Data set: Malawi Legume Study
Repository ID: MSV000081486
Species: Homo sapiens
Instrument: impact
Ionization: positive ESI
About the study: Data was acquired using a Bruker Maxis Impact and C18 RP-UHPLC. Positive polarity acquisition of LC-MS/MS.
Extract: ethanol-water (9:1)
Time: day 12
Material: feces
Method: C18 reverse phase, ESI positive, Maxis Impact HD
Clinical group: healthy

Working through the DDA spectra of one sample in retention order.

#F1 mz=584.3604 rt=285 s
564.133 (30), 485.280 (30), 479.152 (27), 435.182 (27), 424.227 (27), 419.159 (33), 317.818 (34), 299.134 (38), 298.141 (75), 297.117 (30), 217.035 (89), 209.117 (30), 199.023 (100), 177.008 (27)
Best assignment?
Not annotated.

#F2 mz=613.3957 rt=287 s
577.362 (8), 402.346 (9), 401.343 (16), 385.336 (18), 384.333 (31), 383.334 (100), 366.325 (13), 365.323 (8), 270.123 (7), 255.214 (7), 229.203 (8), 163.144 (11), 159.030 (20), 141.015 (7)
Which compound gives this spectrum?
The ion is C33H57O10+. (p = 0.93).
Structure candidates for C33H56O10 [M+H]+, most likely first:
cholestane-3,7,12,25-tetrol-3-glucuronide, CC(CCCC(C)(C)O)C1CCC2C3C(O)CC4CC(OC5OC(C(=O)O)C(O)C(O)C5O)CCC4(C)C3CC(O)C12C 0.15
not listed 0.85
Assigned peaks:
m/z 401.343 C27H45O2+
m/z 383.334 C27H43O+
m/z 159.030 C6H7O5+

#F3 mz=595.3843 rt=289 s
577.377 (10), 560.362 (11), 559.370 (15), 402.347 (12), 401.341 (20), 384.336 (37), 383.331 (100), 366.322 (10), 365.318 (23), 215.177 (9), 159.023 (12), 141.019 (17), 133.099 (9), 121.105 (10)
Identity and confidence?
The ion is C33H55O9+. (p = 0.96).
Assigned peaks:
m/z 577.377 C33H53O8+ loss of H2O
m/z 401.341 C27H45O2+
m/z 383.331 C27H43O+
m/z 141.019 C6H5O4+

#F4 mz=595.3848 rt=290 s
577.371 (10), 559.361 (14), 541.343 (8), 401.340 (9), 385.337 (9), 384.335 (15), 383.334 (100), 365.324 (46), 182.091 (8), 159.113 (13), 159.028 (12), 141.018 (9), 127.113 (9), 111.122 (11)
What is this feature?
The ion is C33H55O9+. (p = 0.95).
Structure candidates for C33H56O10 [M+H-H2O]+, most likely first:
cholestane-3,7,12,25-tetrol-3-glucuronide, CC(CCCC(C)(C)O)C1CCC2C3C(O)CC4CC(OC5OC(C(=O)O)C(O)C(O)C5O)CCC4(C)C3CC(O)C12C 0.15
not listed 0.85
Assigned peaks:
m/z 577.371 C33H53O8+ loss of H2O
m/z 559.361 C33H51O7+ loss of 2 H2O
m/z 401.340 C27H45O2+
m/z 383.334 C27H43O+
m/z 159.028 C6H7O5+
m/z 141.018 C6H5O4+
m/z 127.113 C8H15O+

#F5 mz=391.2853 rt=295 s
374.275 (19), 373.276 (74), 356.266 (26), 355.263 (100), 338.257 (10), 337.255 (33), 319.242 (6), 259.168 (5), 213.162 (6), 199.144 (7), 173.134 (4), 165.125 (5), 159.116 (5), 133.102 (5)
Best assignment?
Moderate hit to 3a,7k-chenodeoxy-cholic-acid, CC(CCC(=O)O)C1CCC2C3C(=O)CC4CC(O)CCC4(C)C3CCC12C; C24H38O4 as [M+H]+. The formula is firmer than the structure.
Assigned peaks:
m/z 373.276 C24H37O3+ loss of H2O
m/z 355.263 C24H35O2+ loss of 2 H2O
m/z 337.255 C24H33O+ loss of 3 H2O
m/z 319.242 C24H31+ loss of H8O4
m/z 259.168 C17H23O2+
m/z 159.116 C12H15+

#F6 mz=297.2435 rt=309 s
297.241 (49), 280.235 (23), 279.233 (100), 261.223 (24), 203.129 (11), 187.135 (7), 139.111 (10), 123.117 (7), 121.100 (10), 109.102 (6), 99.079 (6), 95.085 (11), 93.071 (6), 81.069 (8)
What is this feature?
Ion C18H33O3+, likely [M+H]+ of C18H32O3; structure open. (p = 0.86).
Assigned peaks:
m/z 297.241 C18H33O3+ (precursor)
m/z 279.233 C18H31O2+ loss of H2O
m/z 261.223 C18H29O+ loss of 2 H2O
m/z 139.111 C9H15O+
m/z 123.117 C9H15+
m/z 121.100 C9H13+
m/z 109.102 C8H13+
m/z 95.085 C7H11+
m/z 93.071 C7H9+
m/z 81.069 C6H9+

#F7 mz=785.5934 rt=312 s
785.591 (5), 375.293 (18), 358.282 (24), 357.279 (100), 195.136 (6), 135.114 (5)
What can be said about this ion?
The ion is C48H81O8+. (p = 0.99).
Assigned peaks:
m/z 785.591 C48H81O8+ (precursor)
m/z 375.293 C24H39O3+
m/z 357.279 C24H37O2+

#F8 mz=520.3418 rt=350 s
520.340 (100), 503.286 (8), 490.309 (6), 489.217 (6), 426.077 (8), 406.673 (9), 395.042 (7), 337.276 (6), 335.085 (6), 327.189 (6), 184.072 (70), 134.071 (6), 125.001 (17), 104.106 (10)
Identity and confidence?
[M+H]+ of LPC 18:2, C26H50NO7P (rule-based lipid annotation).
Assigned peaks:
m/z 520.340 C26H51NO7P+ (precursor)
m/z 337.276 C21H37O3+
m/z 184.072 C5H15NO4P+
m/z 125.001 C2H6O4P+
m/z 104.106 C5H14NO+

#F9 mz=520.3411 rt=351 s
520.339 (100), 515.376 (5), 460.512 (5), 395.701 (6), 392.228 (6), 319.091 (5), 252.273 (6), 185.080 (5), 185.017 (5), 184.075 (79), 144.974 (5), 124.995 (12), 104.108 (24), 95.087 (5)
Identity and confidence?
Fragments are those of a lysophosphatidylcholine. Mass fits LPC 18:2, C26H50NO7P, as [M+H]+. The chain is known only by its carbons and double bonds.
Assigned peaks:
m/z 520.339 C26H51NO7P+ (precursor)
m/z 184.075 C12H10NO+
m/z 104.108 C5H14NO+
m/z 95.087 C7H11+

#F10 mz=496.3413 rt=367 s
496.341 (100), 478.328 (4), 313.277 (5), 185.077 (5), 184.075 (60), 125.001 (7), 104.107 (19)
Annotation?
lysophosphatidylcholine; LPC 16:0; C24H50NO7P; [M+H]+. The spectrum gives chain length, not branching or attachment site.
Assigned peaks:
m/z 496.341 C24H51NO7P+ (precursor)
m/z 478.328 C24H49NO6P+ loss of H2O
m/z 104.107 C5H14NO+

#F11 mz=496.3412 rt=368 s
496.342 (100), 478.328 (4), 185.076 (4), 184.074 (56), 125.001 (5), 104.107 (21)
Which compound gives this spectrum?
Fragments are those of a lysophosphatidylcholine. Mass fits LPC 16:0, C24H50NO7P, as [M+H]+. The spectrum gives chain length, not branching or attachment site.
Assigned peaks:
m/z 496.342 C24H51NO7P+ (precursor)
m/z 478.328 C24H49NO6P+ loss of H2O
m/z 184.074 C5H15NO4P+
m/z 104.107 C5H14NO+

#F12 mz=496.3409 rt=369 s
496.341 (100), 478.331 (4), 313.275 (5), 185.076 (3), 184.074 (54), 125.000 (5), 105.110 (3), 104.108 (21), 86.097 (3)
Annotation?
LPC 16:0, C24H50NO7P, [M+H]+; lysophosphatidylcholine by its class-specific fragments. Branching and the place of the chain on the backbone are not determined.
Assigned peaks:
m/z 496.341 C24H51NO7P+ (precursor)
m/z 478.331 C24H49NO6P+ loss of H2O
m/z 313.275 C19H37O3+
m/z 184.074 C5H15NO4P+
m/z 125.000 C2H6O4P+
m/z 104.108 C5H14NO+
m/z 86.097 C5H12N+
